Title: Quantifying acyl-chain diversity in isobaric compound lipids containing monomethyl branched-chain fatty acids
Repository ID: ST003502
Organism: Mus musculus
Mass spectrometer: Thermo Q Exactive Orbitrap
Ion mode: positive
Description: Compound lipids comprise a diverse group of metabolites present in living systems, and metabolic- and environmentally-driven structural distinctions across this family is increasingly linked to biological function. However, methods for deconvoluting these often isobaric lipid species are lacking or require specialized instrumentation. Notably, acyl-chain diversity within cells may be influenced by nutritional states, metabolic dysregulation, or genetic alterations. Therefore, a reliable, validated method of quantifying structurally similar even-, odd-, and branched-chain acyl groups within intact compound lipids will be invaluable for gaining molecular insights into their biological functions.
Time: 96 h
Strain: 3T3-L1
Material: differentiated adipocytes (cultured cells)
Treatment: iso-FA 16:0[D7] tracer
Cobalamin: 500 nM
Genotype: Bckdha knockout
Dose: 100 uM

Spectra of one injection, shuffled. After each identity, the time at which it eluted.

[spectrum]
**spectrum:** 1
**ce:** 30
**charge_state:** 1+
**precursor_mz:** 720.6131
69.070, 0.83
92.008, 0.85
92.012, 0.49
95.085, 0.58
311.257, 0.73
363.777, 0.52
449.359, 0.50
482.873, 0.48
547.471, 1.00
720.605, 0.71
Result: triacylglycerol; TG 41:3; C44H78O6; [M+NH4]+. RT 22.2 min.
Peak formulas, by exact mass: 69.070 C5H9+ | 95.085 C7H11+ | 311.257 C19H35O3+ | 547.471 C35H63O4+ | 720.605 precursor

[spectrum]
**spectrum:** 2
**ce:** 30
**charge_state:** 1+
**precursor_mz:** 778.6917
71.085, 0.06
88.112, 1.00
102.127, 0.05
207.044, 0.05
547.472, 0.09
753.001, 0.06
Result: Composition C48H92NO6+; not identified further. Likely class: Glycerolipids. RT 22.3 min.
Peak formulas, by exact mass: 71.085 C5H11+ | 547.472 C35H63O4+

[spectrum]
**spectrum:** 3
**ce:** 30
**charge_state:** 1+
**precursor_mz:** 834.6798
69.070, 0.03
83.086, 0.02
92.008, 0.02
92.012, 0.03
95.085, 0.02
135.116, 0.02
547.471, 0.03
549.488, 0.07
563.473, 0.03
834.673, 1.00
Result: Lipid HexCer 42:1;O2 (C48H93NO8, [M+Na]+); chains and positions are not fixed. This ion alone may not settle the call. RT 22.3 min.
Peak formulas, by exact mass: 69.070 C5H9+ | 83.086 C6H11+ | 95.085 C7H11+ | 135.116 C10H15+ | 547.471 C35H63O4+ | 549.488 C35H65O4+ | 834.673 precursor

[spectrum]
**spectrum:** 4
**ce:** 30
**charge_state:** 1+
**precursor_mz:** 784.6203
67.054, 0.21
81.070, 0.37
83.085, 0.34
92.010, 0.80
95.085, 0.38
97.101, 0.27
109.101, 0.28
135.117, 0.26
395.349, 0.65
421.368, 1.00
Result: Composition C45H87NO7P+; not identified further. Likely class: Glycerophospholipids. RT 22.0 min.
Peak formulas, by exact mass: 67.054 C5H7+ | 81.070 C6H9+ | 83.085 C6H11+ | 95.085 C7H11+ | 97.101 C7H13+ | 109.101 C8H13+ | 135.117 C10H15+ | 421.368 C27H49O3+

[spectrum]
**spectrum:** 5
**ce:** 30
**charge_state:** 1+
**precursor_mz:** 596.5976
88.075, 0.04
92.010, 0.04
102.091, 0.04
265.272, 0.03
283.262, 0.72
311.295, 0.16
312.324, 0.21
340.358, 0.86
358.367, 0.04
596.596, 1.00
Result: Composition C38H78NO3+; not identified further. RT 21.7 min.
Peak formulas, by exact mass: 283.262 C18H35O2+ | 311.295 C20H39O2+ | 312.324 C20H42NO+ | 340.358 C22H46NO+ | 358.367 C22H48NO2+ | 596.596 precursor

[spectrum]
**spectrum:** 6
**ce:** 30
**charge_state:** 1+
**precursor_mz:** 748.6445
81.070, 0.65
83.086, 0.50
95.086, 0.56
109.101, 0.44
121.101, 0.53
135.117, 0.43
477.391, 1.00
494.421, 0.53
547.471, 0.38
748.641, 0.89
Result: Composition C46H86NO6+; not identified further. Likely class: Glycerolipids. RT 22.7 min.
Peak formulas, by exact mass: 81.070 C6H9+ | 83.086 C6H11+ | 95.086 C7H11+ | 109.101 C8H13+ | 121.101 C9H13+ | 135.117 C10H15+ | 477.391 C30H53O4+ | 494.421 C30H56NO4+ | 547.471 C35H63O4+ | 748.641 precursor

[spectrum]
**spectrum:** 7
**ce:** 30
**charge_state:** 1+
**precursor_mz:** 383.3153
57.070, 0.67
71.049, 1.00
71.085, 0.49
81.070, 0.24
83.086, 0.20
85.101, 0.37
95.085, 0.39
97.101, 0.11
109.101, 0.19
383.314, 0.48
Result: Composition C23H43O4+; not identified further. Likely class: Glycerolipids. RT 22.6 min.
Peak formulas, by exact mass: 57.070 C4H9+ | 71.049 C4H7O+ | 71.085 C5H11+ | 81.070 C6H9+ | 83.086 C6H11+ | 85.101 C6H13+ | 95.085 C7H11+ | 97.101 C7H13+ | 109.101 C8H13+ | 383.314 precursor

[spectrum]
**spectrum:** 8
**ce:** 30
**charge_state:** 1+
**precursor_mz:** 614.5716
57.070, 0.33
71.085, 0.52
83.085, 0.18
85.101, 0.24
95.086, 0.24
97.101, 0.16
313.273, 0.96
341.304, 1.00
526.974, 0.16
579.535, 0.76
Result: Level 3: DG 16:0_18:0 | C37H72O5 | [M+NH4]+. The spectrum gives chain length, not branching or attachment site. RT 22.2 min.
Peak formulas, by exact mass: 57.070 C4H9+ | 71.085 C5H11+ | 83.085 C6H11+ | 85.101 C6H13+ | 95.086 C7H11+ | 97.101 C7H13+ | 313.273 C19H37O3+ | 341.304 C21H41O3+ | 579.535 C37H71O4+

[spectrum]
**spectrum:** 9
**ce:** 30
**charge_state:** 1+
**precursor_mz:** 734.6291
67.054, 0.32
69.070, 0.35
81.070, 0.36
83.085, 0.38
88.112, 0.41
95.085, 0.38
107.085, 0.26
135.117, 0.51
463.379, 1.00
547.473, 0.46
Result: Composition C45H84NO6+; not identified further. Likely class: Glycerolipids. RT 22.5 min.
Peak formulas, by exact mass: 67.054 C5H7+ | 69.070 C5H9+ | 81.070 C6H9+ | 83.085 C6H11+ | 95.085 C7H11+ | 107.085 C8H11+ | 135.117 C10H15+ | 463.379 C29H51O4+ | 547.473 C35H63O4+

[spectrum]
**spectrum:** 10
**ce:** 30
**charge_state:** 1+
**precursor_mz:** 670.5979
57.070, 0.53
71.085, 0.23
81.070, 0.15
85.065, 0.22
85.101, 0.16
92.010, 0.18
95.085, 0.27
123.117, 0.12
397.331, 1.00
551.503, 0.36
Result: Ion C40H80NO6+, likely [M+NH4]+ of C40H76O6; structure open. Likely class: Glycerolipids. RT 22.9 min.
Peak formulas, by exact mass: 57.070 C4H9+ | 71.085 C5H11+ | 81.070 C6H9+ | 85.065 C5H9O+ | 85.101 C6H13+ | 95.085 C7H11+ | 123.117 C9H15+ | 397.331 C24H45O4+ | 551.503 C35H67O4+

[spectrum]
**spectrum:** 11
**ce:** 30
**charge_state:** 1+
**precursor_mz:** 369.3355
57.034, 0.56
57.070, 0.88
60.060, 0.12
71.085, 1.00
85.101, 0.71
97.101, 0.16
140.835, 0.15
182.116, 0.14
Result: Composition C23H45O3+; not identified further. RT 23.6 min.
Peak formulas, by exact mass: 57.034 C3H5O+ | 57.070 C4H9+ | 71.085 C5H11+ | 85.101 C6H13+ | 97.101 C7H13+

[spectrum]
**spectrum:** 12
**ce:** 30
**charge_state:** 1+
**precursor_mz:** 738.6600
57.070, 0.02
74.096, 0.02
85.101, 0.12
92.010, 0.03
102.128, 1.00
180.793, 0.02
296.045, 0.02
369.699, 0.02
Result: The ion is best explained as C45H88NO6+. RT 22.0 min.
Peak formulas, by exact mass: 85.101 C6H13+

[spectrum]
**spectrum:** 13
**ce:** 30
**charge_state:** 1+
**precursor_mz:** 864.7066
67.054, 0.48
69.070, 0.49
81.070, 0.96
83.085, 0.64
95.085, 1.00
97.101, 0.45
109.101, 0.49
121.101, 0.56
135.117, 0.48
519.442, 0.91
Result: Composition C55H94NO6+; not identified further. Likely class: Glycerolipids. RT 23.1 min.
Peak formulas, by exact mass: 67.054 C5H7+ | 69.070 C5H9+ | 81.070 C6H9+ | 83.085 C6H11+ | 95.085 C7H11+ | 97.101 C7H13+ | 109.101 C8H13+ | 121.101 C9H13+ | 135.117 C10H15+ | 519.442 C36H57NO+•

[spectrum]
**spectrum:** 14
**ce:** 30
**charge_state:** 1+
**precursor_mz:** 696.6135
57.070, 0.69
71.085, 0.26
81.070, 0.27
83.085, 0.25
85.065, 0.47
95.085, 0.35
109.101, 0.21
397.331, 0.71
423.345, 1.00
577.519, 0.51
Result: Composition C42H82NO6+; not identified further. Likely class: Glycerolipids. RT 22.8 min.
Peak formulas, by exact mass: 57.070 C4H9+ | 71.085 C5H11+ | 81.070 C6H9+ | 83.085 C6H11+ | 85.065 C5H9O+ | 95.085 C7H11+ | 109.101 C8H13+ | 397.331 C24H45O4+ | 423.345 C26H47O4+ | 577.519 C37H69O4+

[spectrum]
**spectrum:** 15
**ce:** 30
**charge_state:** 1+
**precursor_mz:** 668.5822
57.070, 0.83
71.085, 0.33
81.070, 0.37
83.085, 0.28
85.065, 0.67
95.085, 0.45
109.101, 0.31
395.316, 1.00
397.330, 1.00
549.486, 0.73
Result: Lipid: TG 37:1 (C40H74O6, [M+NH4]+). Only the total of carbons and double bonds is known. RT 22.1 min.
Peak formulas, by exact mass: 57.070 C4H9+ | 71.085 C5H11+ | 81.070 C6H9+ | 83.085 C6H11+ | 85.065 C5H9O+ | 95.085 C7H11+ | 109.101 C8H13+ | 395.316 C24H43O4+ | 397.330 C24H45O4+ | 549.486 C35H65O4+

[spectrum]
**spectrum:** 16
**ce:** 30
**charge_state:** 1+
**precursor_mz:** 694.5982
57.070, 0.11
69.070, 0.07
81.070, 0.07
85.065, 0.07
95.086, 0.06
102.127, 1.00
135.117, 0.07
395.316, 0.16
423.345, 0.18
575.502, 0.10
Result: Composition C42H80NO6+; not identified further. Likely class: Glycerolipids. RT 22.2 min.
Peak formulas, by exact mass: 57.070 C4H9+ | 69.070 C5H9+ | 81.070 C6H9+ | 85.065 C5H9O+ | 95.086 C7H11+ | 135.117 C10H15+ | 395.316 C24H43O4+ | 423.345 C26H47O4+ | 575.502 C37H67O4+

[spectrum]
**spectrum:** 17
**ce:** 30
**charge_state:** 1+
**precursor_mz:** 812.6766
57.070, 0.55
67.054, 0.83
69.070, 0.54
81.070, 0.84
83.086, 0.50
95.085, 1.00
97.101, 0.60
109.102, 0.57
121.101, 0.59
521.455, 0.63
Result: Ion C51H90NO6+, likely [M+NH4]+ of C51H86O6; structure open. Likely class: Glycerolipids. RT 22.9 min.
Peak formulas, by exact mass: 57.070 C4H9+ | 67.054 C5H7+ | 69.070 C5H9+ | 81.070 C6H9+ | 83.086 C6H11+ | 95.085 C7H11+ | 97.101 C7H13+ | 109.102 C8H13+ | 121.101 C9H13+ | 521.455 C33H61O4+

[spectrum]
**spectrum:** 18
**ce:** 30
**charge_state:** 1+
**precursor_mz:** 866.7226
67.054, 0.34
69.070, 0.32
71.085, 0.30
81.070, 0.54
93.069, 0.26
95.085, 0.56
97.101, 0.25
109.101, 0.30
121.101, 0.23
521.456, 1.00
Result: Level 3: C55H92O6 | [M+NH4]+ | TG 52:7 or isomer. Class: triacylglycerol. RT 23.7 min.
Peak formulas, by exact mass: 93.069 C7H9+ | 95.085 C7H11+ | 97.101 C7H13+ | 109.101 C8H13+ | 121.101 C9H13+ | 521.456 C33H61O4+

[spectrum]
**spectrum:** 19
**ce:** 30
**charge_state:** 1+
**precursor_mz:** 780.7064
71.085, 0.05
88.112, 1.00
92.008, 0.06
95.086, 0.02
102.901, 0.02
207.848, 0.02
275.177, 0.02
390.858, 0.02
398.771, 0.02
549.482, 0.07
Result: Composition C48H94NO6+; not identified further. Likely class: Glycerolipids. RT 23.0 min.
Peak formulas, by exact mass: 71.085 C5H11+

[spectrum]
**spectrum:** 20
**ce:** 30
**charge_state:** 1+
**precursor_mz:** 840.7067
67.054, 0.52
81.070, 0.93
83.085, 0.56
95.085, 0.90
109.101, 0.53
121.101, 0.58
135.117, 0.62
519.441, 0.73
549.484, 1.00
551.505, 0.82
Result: Composition C53H94NO6+; not identified further. Likely class: Glycerolipids. RT 23.3 min.
Peak formulas, by exact mass: 67.054 C5H7+ | 81.070 C6H9+ | 83.085 C6H11+ | 95.085 C7H11+ | 109.101 C8H13+ | 121.101 C9H13+ | 135.117 C10H15+ | 519.441 C33H59O4+ | 549.484 C35H65O4+ | 551.505 C38H65NO+•

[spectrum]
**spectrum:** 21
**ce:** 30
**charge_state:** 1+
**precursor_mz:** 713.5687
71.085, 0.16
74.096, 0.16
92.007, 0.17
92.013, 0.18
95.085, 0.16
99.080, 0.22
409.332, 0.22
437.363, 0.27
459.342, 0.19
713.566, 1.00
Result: Best ion formula, uncertain: C43H78NaO6+. RT 22.4 min.
Peak formulas, by exact mass: 71.085 C5H11+ | 95.085 C7H11+ | 99.080 C6H11O+ | 409.332 C25H45O4+ | 437.363 C27H49O4+ | 459.342 C27H48NaO4+ | 713.566 precursor

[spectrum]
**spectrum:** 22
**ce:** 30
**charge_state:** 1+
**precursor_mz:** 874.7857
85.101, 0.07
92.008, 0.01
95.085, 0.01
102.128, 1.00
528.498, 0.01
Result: Composition C55H104NO6+; not identified further. Likely class: Glycerolipids. RT 23.5 min.
Peak formulas, by exact mass: 85.101 C6H13+

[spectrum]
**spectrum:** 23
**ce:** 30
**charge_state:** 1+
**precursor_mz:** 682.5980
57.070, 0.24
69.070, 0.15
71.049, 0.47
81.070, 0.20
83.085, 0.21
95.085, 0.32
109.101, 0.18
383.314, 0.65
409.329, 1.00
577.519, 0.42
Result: Ion C41H80NO6+, likely [M+NH4]+ of C41H76O6; structure open. Likely class: Glycerolipids. RT 22.6 min.
Peak formulas, by exact mass: 57.070 C4H9+ | 69.070 C5H9+ | 71.049 C4H7O+ | 81.070 C6H9+ | 83.085 C6H11+ | 95.085 C7H11+ | 109.101 C8H13+ | 383.314 C23H43O4+ | 409.329 C25H45O4+ | 577.519 C37H69O4+

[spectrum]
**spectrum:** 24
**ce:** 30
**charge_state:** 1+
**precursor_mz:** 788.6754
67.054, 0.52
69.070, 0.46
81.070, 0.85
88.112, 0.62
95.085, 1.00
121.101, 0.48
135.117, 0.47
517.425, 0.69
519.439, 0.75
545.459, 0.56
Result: Composition C49H90NO6+; not identified further. Likely class: Glycerolipids. RT 23.1 min.
Peak formulas, by exact mass: 67.054 C5H7+ | 69.070 C5H9+ | 81.070 C6H9+ | 95.085 C7H11+ | 121.101 C9H13+ | 135.117 C10H15+ | 517.425 C33H57O4+ | 519.439 C33H59O4+

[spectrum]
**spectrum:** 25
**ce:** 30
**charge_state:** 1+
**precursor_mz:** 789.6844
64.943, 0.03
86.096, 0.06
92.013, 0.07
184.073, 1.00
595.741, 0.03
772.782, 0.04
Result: sphingomyelin; SM 40:0;O2; C45H93N2O6P; [M+H]+. RT 21.9 min.
Peak formulas, by exact mass: 86.096 C5H12N+ | 184.073 C5H15NO4P+

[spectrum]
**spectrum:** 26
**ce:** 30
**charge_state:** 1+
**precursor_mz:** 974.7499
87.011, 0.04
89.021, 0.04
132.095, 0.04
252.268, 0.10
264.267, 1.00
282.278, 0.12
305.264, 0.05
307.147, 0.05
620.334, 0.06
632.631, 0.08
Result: Ion C54H104NO13+, likely [M+H]+ of C54H103NO13; structure open. Likely class: Sphingolipids. RT 22.1 min.
Peak formulas, by exact mass: 252.268 C17H34N+ | 264.267 C18H34N+ | 282.278 C18H36NO+ | 307.147 C24H19+ | 632.631 C42H82NO2+

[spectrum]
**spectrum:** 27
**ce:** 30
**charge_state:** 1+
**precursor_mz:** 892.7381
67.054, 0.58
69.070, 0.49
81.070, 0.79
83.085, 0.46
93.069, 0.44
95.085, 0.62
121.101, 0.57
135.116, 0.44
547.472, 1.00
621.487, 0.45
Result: Composition C57H98NO6+; not identified further. Likely class: Glycerolipids. RT 23.8 min.
Peak formulas, by exact mass: 67.054 C5H7+ | 69.070 C5H9+ | 81.070 C6H9+ | 83.085 C6H11+ | 93.069 C7H9+ | 95.085 C7H11+ | 121.101 C9H13+ | 135.116 C10H15+ | 547.472 C35H63O4+ | 621.487 C41H65O4+

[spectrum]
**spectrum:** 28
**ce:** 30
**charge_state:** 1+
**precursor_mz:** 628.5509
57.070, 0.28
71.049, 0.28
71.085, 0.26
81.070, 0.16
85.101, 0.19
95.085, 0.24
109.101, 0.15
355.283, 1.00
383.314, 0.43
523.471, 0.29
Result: Ion C37H74NO6+, likely [M+NH4]+ of C37H70O6; structure open. Likely class: Glycerolipids. RT 22.0 min.
Peak formulas, by exact mass: 57.070 C4H9+ | 71.049 C4H7O+ | 71.085 C5H11+ | 81.070 C6H9+ | 85.101 C6H13+ | 95.085 C7H11+ | 109.101 C8H13+ | 355.283 C21H39O4+ | 383.314 C23H43O4+ | 523.471 C33H63O4+

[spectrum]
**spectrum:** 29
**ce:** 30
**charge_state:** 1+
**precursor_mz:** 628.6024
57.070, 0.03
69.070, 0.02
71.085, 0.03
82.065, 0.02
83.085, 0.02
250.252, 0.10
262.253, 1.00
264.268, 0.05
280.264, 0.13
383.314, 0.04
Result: Composition C42H78NO2+; not identified further. RT 21.7 min.
Peak formulas, by exact mass: 250.252 C17H32N+ | 262.253 C18H32N+ | 264.268 C18H34N+ | 280.264 C18H34NO+

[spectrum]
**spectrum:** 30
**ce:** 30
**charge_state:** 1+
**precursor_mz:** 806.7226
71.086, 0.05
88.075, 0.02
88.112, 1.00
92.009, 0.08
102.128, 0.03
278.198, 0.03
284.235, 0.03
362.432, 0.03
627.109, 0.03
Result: Composition C50H96NO6+; not identified further. Likely class: Glycerolipids. RT 22.9 min.
Peak formulas, by exact mass: 71.086 C5H11+

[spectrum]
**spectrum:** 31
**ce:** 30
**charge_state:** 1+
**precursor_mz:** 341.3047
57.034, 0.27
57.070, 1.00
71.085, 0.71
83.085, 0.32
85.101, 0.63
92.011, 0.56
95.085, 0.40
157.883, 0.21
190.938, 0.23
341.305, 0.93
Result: Composition C21H41O3+; not identified further. Likely class: Glycerolipids. RT 22.2 min.
Peak formulas, by exact mass: 57.034 C3H5O+ | 57.070 C4H9+ | 71.085 C5H11+ | 83.085 C6H11+ | 85.101 C6H13+ | 95.085 C7H11+ | 341.305 precursor

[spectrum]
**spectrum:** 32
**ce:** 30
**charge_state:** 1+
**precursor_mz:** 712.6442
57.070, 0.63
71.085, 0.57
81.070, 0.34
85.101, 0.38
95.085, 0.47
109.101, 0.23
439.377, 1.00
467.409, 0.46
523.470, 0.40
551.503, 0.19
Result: Composition C43H86NO6+; not identified further. Likely class: Glycerolipids. RT 23.6 min.
Peak formulas, by exact mass: 57.070 C4H9+ | 71.085 C5H11+ | 81.070 C6H9+ | 85.101 C6H13+ | 95.085 C7H11+ | 109.101 C8H13+ | 439.377 C27H51O4+ | 467.409 C29H55O4+ | 523.470 C33H63O4+ | 551.503 C35H67O4+

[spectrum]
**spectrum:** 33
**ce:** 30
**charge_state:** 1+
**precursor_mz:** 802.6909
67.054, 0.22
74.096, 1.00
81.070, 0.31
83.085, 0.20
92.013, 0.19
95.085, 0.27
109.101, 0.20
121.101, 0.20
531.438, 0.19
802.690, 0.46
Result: Composition C50H92NO6+; not identified further. Likely class: Glycerolipids. RT 23.4 min.
Peak formulas, by exact mass: 67.054 C5H7+ | 81.070 C6H9+ | 83.085 C6H11+ | 95.085 C7H11+ | 109.101 C8H13+ | 121.101 C9H13+ | 531.438 C34H59O4+ | 802.690 precursor

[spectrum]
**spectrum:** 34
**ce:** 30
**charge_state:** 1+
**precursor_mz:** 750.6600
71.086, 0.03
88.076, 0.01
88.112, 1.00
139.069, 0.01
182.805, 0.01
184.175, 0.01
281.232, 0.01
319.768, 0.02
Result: Best ion formula, uncertain: C46H88NO6+. RT 21.9 min.
Peak formulas, by exact mass: 88.112 C5H14N+

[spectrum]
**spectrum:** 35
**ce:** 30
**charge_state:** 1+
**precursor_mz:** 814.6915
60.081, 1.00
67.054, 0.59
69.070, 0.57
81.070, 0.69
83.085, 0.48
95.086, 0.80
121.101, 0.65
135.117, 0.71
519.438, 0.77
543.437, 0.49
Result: Composition C51H92NO6+; not identified further. Likely class: Glycerolipids. RT 23.3 min.
Peak formulas, by exact mass: 67.054 C5H7+ | 69.070 C5H9+ | 81.070 C6H9+ | 83.085 C6H11+ | 95.086 C7H11+ | 121.101 C9H13+ | 135.117 C10H15+ | 519.438 C33H59O4+

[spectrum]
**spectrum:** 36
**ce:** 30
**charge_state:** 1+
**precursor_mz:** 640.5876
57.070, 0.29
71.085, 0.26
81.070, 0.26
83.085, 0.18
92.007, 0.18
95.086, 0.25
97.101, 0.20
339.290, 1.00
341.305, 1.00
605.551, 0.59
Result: Lipid: DG 18:0_18:1 (C39H74O5, [M+NH4]+). RT 22.2 min.
Peak formulas, by exact mass: 57.070 C4H9+ | 71.085 C5H11+ | 81.070 C6H9+ | 83.085 C6H11+ | 95.086 C7H11+ | 97.101 C7H13+ | 339.290 C21H39O3+ | 341.305 C21H41O3+ | 605.551 C39H73O4+
